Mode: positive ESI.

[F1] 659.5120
    184.0749 3
    189.1635 4
    206.1900 100 C14H24N+
    207.1936 13
    208.1984 2
    336.3220 6
    337.3343 2
    495.2592 3
    500.4832 43 C34H62NO+
    501.4870 13
    502.4846 3
    518.4951 7 C34H64NO2+
    519.4929 4
    656.4875 4
    657.5029 9
    659.5059 5
Annotation: Lipid PE-Cer 34:2;O2 (C36H71N2O6P, [M+H]+); chains and positions are not fixed. Confidence 0.94. It comes off at 637 s.

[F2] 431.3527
    137.0594 18 C8H9O2+
    149.0954 10 C10H13O+
    151.0748 45 C9H11O2+
    161.0596 7 C10H9O2+
    163.1110 13 C11H15O+
    165.0542 26 C9H9O3+
    165.0910 67 C10H13O2+
    166.0945 9
    167.0698 100 C9H11O3+
    168.0734 9
    175.0754 7 C11H11O2+
    175.1109 6 C12H15O+
    177.0906 22 C11H13O2+
    179.0695 14 C10H11O3+
    179.1062 10 C11H15O2+
    181.0863 5 C10H13O3+
    189.0896 11
    191.1068 14 C12H15O2+
    193.0856 19 C11H13O3+
    203.1054 10
    205.1212 13 C13H17O2+
    207.1005 17 C12H15O3+
    217.1215 6 C14H17O2+
    219.1376 6 C14H19O2+
    221.1162 9 C13H17O3+
    235.1337 6 C14H19O3+
    429.3724 8
    431.3522 20 C28H47O3+ precursor
Annotation: Ion formula probably C28H47O3+. Confidence 0.72. It comes off at 639 s.

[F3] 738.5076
    107.0845 3
    109.1001 5
    119.0848 4
    121.1002 4 C9H13+
    137.1300 2
    149.1324 6 C11H17+
    161.1321 3
    163.1507 2
    184.0730 15 C5H15NO4P+
    206.1885 3
    261.2229 2
    263.2396 6
    304.2629 4 C20H34NO+
    306.2833 3
    335.2637 4
    337.2769 3
    595.4651 7
    596.4772 5
    597.4873 100 C39H65O4+
    598.4892 41
    599.4962 11
    600.4955 3
    601.5201 4
    735.5417 2
Annotation: The ion is C41H73NO8P+. Class: Glycerophospholipids. Confidence 1.00. It comes off at 641 s.

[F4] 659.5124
    189.1635 4 C14H21+
    206.1897 100 C14H24N+
    207.1939 13
    336.3278 6
    337.3323 2
    500.4825 39 C34H62NO+
    501.4883 16
    502.4850 2
    518.4910 7 C34H64NO2+
    519.4983 3
    657.5075 11
    659.5179 3 C36H72N2O6P+ precursor
Annotation: Lipid PE-Cer 34:2;O2 (C36H71N2O6P, [M+H]+); chains and positions are not fixed. Confidence 0.95. It comes off at 642 s.

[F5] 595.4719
    79.0553 11
    81.0706 10 C6H9+
    93.0699 18 C7H9+
    95.0850 13 C7H11+
    105.0726 7
    107.0855 19 C8H11+
    109.1010 7 C8H13+
    119.0872 9
    121.1009 39 C9H13+
    133.0999 8
    135.1178 19
    145.0987 8
    147.1173 7 C11H15+
    149.1331 8 C11H17+
    159.1153 6
    161.1333 7 C12H17+
    173.1328 6 C13H17+
    175.1481 6 C13H19+
    234.2225 12
    252.2278 5
    261.2218 19 C18H29O+
    283.2639 7 C18H35O2+
    310.3109 22
    311.3134 8
    317.2445 5
    327.3376 7
    340.3573 9
    595.4724 100 C39H63O4+ precursor
Annotation: The ion is C39H63O4+. Confidence 0.98. It comes off at 652 s.

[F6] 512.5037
    81.0701 3
    95.0862 6 C7H11+
    109.1033 3
    193.1964 3
    198.2226 9 C13H28N+
    199.2275 2
    208.2019 8
    210.2220 47 C14H28N+
    211.2089 3
    211.2273 5
    226.2177 3
    228.2314 87 C14H30NO+
    229.2355 15
    238.2528 9 C16H32N+
    246.2437 12 C14H32NO2+
    256.2616 19
    257.2627 2
    283.2663 3
    284.2955 56 C18H38NO+
    285.2975 11
    476.4817 13 C32H62NO+ loss of 2 H2O
    477.4846 3
    494.4939 100 C32H64NO2+ loss of H2O
    495.4959 38
    496.5005 8
    512.5052 6 C32H66NO3+ precursor
Annotation: Formula only (level 4): C32H65NO3, [M+H]+. It comes off at 659 s.

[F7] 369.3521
    81.0705 11 C6H9+
    93.0706 8 C7H9+
    95.0856 32 C7H11+
    105.0699 21 C8H9+
    107.0850 21 C8H11+
    109.1013 41 C8H13+
    119.0850 25 C9H11+
    121.1009 20 C9H13+
    123.1161 18 C9H15+
    133.1005 29 C10H13+
    135.1166 38 C10H15+
    145.1007 10 C11H13+
    147.1167 100 C11H15+
    148.1203 11
    149.1314 22 C11H17+
    159.1169 10 C12H15+
    161.1324 66 C12H17+
    162.1354 11
    163.1485 11 C12H19+
    173.1313 9
    175.1478 30 C13H19+
    187.1484 8 C14H19+
    189.1636 9 C14H21+
    201.1641 11 C15H21+
    215.1787 18 C16H23+
    217.1947 7 C16H25+
    259.2421 12 C19H31+
    369.3518 47 C27H45+ precursor
Annotation: The ion is C27H45+. Class: Steroids and steroid derivatives. Confidence 1.00. It comes off at 662 s.

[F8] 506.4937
    182.1909 13 C12H24N+
    194.1905 90 C13H24N+
    195.1930 14
    196.2064 14 C13H26N+
    207.1928 3
    208.2058 100 C14H26N+
    209.2088 14
    212.2017 12 C13H26NO+
    226.2175 16 C14H28NO+
    227.2161 3
    488.4858 3
Annotation: Ion formula probably C33H64NO2+. Confidence 0.84. It comes off at 666 s.

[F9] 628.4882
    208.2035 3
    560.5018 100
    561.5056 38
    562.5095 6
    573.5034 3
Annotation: No confident match or formula. It comes off at 686 s.

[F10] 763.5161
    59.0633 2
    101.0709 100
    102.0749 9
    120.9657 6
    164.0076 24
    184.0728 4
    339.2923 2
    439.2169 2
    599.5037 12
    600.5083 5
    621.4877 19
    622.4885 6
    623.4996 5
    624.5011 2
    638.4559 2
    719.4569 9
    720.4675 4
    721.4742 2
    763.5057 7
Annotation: Unassigned. It comes off at 707 s.

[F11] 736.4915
    74.0594 7 C3H8NO+
    95.0860 5 C7H11+
    107.0905 5
    109.1005 5 C8H13+
    120.9659 41
    133.0977 6
    145.9969 7 C2H6NNaO3P+
    161.1337 7
    164.0081 100 C2H8NNaO4P+
    165.0118 5
    182.0162 5
    184.0744 6
    239.2406 7
    263.2385 7
    306.2793 8 C20H36NO+
    433.2272 8
    573.4896 73 C37H65O4+
    574.4896 27
    575.5016 5
    595.4702 85
    596.4722 38
    597.4840 19
    599.5027 90 C37H68NaO4+
    600.5102 21
    693.4493 46 C37H67NaO8P+ loss of C2H5N
    694.4552 20
    695.4487 6
    736.4880 87 C39H72NNaO8P+ precursor
Annotation: The ion is C39H72NNaO8P+. Class: Glycerophospholipids. Confidence 0.99. It comes off at 708 s.

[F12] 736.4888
    109.1005 4
    120.9663 43
    121.0997 4
    123.1178 5
    133.1017 3
    135.1179 5
    145.9968 7 C2H6NNaO3P+
    164.0081 100 C2H8NNaO4P+
    165.0091 3
    184.0739 9
    239.2388 3
    263.2410 6
    306.2812 3
    415.2287 5
    433.2343 4
    437.2047 7 C21H35NaO6P+
    573.4882 51
    574.4891 29
    575.4928 7
    595.4714 80
    596.4746 32
    597.4839 9
    599.5043 59
    600.5071 9
    613.4811 7
    693.4473 47 C37H67NaO8P+ loss of C2H5N
    694.4512 24 C37H68NaO8P+•
    736.4882 77 C39H72NNaO8P+ precursor
Annotation: The ion is C39H72NNaO8P+. Class: Glycerophospholipids. Confidence 0.99. It comes off at 709 s.

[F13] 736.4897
    95.0861 3
    120.9658 43
    121.1010 3
    123.1172 3
    135.1158 3
    145.9982 7 C2H6NNaO3P+
    164.0081 100 C2H8NNaO4P+
    182.0192 3
    184.0701 3
    239.2380 5 C16H31O+
    261.2210 2
    263.2358 4
    415.2231 5
    433.2309 4
    437.2080 8 C21H35NaO6P+
    573.4886 61 C37H65O4+
    574.4918 25
    575.4951 5
    595.4714 85
    596.4755 36
    597.4783 8
    599.5044 33
    600.5059 7
    613.4789 4
    693.4471 49 C37H67NaO8P+ loss of C2H5N
    694.4542 23 C37H68NaO8P+•
    695.4581 5
    736.4900 67 C39H72NNaO8P+ precursor
Annotation: Ion C39H72NNaO8P+, likely [M+Na]+ of C39H72NO8P; structure open. Class: Glycerophospholipids. Confidence 0.99. It comes off at 713 s.

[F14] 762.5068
    101.0705 35
    120.9662 25
    121.1005 5 C9H13+
    123.1190 4
    137.1307 5
    145.9976 6 C2H6NNaO3P+
    164.0085 100 C2H8NNaO4P+
    167.9788 5
    261.2234 4
    301.2157 6 C20H29O2+
    439.2253 15 C23H36O6P+
    440.2217 4
    505.3478 4
    599.5021 37
    600.5095 19
    601.5184 5
    619.4669 8
    621.4874 65
    622.4898 34 C35H70NNaO4P+
    623.4990 15
    624.5225 4
    717.4518 4
    719.4628 44 C39H69NaO8P+ loss of C2H5N
    720.4692 17 C39H70NaO8P+•
    758.4644 12
    759.4749 65
    760.4824 24
    762.5087 67 C41H74NNaO8P+ precursor
Annotation: Ion C41H74NNaO8P+, likely [M+Na]+ of C41H74NO8P; structure open. Class: Glycerophospholipids. Confidence 0.91. It comes off at 714 s.

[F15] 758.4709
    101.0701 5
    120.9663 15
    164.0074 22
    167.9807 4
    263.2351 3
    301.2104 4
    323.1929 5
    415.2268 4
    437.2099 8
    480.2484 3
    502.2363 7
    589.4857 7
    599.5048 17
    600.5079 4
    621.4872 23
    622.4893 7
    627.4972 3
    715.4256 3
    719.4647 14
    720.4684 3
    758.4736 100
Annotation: Unassigned. It comes off at 715 s.

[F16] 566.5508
    95.0854 2
    121.1009 2
    196.2055 12 C13H26N+
    208.2054 100 C14H26N+
    209.2097 16
    224.2388 7
    226.2165 21 C14H28NO+
    227.2227 6
    236.2365 61 C16H30N+
    237.2404 13
    254.2468 10 C16H32NO+
    255.2499 3
    264.2658 4
    282.2811 3
    310.3058 3
    312.3283 4
    340.3633 3
    548.5450 11
    549.5452 4
    564.6162 4
Annotation: Ion C36H72NO3+, likely [M+H]+ of C36H71NO3; structure open. Class: Sphingolipids. Confidence 0.99. It comes off at 725 s.

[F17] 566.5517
    196.2063 10 C13H26N+
    208.2062 100 C14H26N+
    209.2090 14
    224.2369 4 C15H30N+
    226.2170 18 C14H28NO+
    227.2187 2
    236.2376 42 C16H30N+
    237.2410 7
    254.2480 7 C16H32NO+
    548.5413 7 C36H70NO2+ loss of H2O
    549.5424 3
Annotation: Ion C36H72NO3+, likely [M+H]+ of C36H71NO3; structure open. Class: Sphingolipids. Confidence 0.99. It comes off at 726 s.

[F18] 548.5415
    196.2059 12 C13H26N+
    197.2085 3
    208.2056 100 C14H26N+
    209.2094 18
    224.2353 2
    226.2154 17 C14H28NO+
    227.2169 3
    236.2366 34 C16H30N+
    237.2386 4
    254.2485 5 C16H32NO+
    340.3592 3
    548.5374 4 C36H70NO2+ precursor
Annotation: The ion is C36H70NO2+. Class: Sphingolipids. Confidence 1.00. It comes off at 727 s.

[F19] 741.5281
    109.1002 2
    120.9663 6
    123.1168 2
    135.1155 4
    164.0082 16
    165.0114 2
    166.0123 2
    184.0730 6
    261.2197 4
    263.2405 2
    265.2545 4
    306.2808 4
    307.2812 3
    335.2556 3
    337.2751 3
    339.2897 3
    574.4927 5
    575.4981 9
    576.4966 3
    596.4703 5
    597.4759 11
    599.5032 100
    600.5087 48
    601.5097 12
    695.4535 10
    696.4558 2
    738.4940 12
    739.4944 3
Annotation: Unknown. It comes off at 737 s.

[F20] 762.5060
    101.0707 8
    109.1016 4
    120.9659 43
    135.1152 4
    145.9982 8 C2H6NNaO3P+
    164.0078 96 C2H8NNaO4P+
    165.0114 6
    167.9788 6
    185.9913 4
    301.2095 4
    437.2076 10
    438.2137 5
    441.2357 5
    599.5038 56
    599.5685 4
    600.5117 21
    601.5107 5
    621.4865 88
    622.4896 43
    623.4941 10
    639.4912 4
    719.4625 48 C39H69NaO8P+ loss of C2H5N
    720.4621 20
    721.4708 5
    758.4727 4
    759.4744 62
    760.4818 12
    762.5056 100 C41H74NNaO8P+ precursor
Annotation: Ion C41H74NNaO8P+, likely [M+Na]+ of C41H74NO8P; structure open. Class: Glycerophospholipids. Confidence 0.92. It comes off at 743 s.

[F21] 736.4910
    95.0852 3
    120.9661 48
    121.1012 3
    133.1004 2
    135.1162 2
    138.9772 2
    145.9978 4 C2H6NNaO3P+
    164.0083 100 C2H8NNaO4P+
    165.0113 2
    182.0201 4
    239.2364 4 C16H31O+
    261.2217 3
    415.2231 5
    433.2316 4 C19H39NaO7P+
    437.2082 8 C21H35NaO6P+
    573.4880 63
    574.4924 24
    575.4960 6
    595.4709 82
    596.4734 33
    597.4786 8
    599.5054 27
    600.5072 6
    613.4833 4
    693.4481 51 C37H67NaO8P+ loss of C2H5N
    694.4520 21
    695.4545 4
    736.4905 67 C39H72NNaO8P+ precursor
Annotation: Ion C39H72NNaO8P+, likely [M+Na]+ of C39H72NO8P; structure open. Class: Glycerophospholipids. Confidence 0.99. It comes off at 744 s.

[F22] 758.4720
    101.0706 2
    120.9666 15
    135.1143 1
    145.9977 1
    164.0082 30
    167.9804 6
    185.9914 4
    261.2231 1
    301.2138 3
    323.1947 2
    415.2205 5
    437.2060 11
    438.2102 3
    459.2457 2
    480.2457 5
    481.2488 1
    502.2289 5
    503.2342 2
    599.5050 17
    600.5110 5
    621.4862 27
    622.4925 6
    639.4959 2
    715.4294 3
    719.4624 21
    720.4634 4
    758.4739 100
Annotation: Not annotated. It comes off at 745 s.

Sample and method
Source given for the study: food metagenome
Mass spectrometer: maXis
Extract: ethanol-water (19:1)
Material: silkworm
Method: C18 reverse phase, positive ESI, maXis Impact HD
Study: GFOP - Food - Italy - Italy plate2
MassIVE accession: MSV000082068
